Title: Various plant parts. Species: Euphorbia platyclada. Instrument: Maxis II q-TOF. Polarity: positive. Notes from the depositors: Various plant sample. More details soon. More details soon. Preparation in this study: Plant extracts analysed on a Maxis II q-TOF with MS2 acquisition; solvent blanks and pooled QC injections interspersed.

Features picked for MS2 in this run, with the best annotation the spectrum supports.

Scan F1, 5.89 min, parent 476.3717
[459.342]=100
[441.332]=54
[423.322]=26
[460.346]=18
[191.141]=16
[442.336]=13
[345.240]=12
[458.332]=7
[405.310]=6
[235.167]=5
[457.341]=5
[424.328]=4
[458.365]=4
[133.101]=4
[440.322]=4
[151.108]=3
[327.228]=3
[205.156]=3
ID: C29H50NO4+; most likely C29H46O4 as [M+NH4]+. No structure assigned.

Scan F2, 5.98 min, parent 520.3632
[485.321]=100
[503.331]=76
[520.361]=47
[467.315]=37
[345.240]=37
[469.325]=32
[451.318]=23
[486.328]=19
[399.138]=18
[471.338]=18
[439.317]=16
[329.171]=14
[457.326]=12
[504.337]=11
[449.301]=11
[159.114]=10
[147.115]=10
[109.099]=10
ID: C30H50NO6+; most likely C30H46O6 as [M+NH4]+. No structure assigned.

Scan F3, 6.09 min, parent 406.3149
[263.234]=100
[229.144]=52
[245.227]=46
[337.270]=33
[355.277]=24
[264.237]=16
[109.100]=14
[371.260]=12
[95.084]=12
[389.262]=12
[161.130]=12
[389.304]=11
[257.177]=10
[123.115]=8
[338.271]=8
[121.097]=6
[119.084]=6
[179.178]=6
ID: C21H44NO6+; most likely C21H40O6 as [M+NH4]+. No structure assigned.

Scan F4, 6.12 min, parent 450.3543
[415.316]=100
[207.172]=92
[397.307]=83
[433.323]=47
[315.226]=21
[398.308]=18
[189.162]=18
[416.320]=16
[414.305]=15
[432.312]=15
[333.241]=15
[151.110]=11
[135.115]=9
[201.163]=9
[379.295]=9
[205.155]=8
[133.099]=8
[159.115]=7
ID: C27H48NO4+; most likely C27H44O4 as [M+NH4]+. No structure assigned.

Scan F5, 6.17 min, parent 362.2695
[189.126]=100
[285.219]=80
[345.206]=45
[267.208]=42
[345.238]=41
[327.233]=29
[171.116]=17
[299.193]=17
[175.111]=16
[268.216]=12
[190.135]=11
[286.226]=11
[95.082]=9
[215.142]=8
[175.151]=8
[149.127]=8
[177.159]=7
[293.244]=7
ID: Composition C22H36NO3+; not identified further.

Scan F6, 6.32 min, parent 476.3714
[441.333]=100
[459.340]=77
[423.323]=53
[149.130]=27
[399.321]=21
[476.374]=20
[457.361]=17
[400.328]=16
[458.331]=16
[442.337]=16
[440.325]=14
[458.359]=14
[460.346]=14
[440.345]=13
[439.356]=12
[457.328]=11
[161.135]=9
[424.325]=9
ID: C29H50NO4+; most likely C29H46O4 as [M+NH4]+. No structure assigned.

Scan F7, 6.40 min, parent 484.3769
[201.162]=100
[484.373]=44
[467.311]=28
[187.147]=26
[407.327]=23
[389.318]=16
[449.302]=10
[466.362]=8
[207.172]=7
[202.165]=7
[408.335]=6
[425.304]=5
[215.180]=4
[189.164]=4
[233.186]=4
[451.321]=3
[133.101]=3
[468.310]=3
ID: Composition C31H50NO3+; not identified further.

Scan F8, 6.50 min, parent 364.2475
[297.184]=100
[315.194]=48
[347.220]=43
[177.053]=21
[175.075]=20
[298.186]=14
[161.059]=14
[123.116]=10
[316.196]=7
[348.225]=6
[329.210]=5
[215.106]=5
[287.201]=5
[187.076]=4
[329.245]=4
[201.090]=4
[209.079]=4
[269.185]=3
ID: C21H34NO4+; most likely C21H30O4 as [M+NH4]+. No structure assigned.
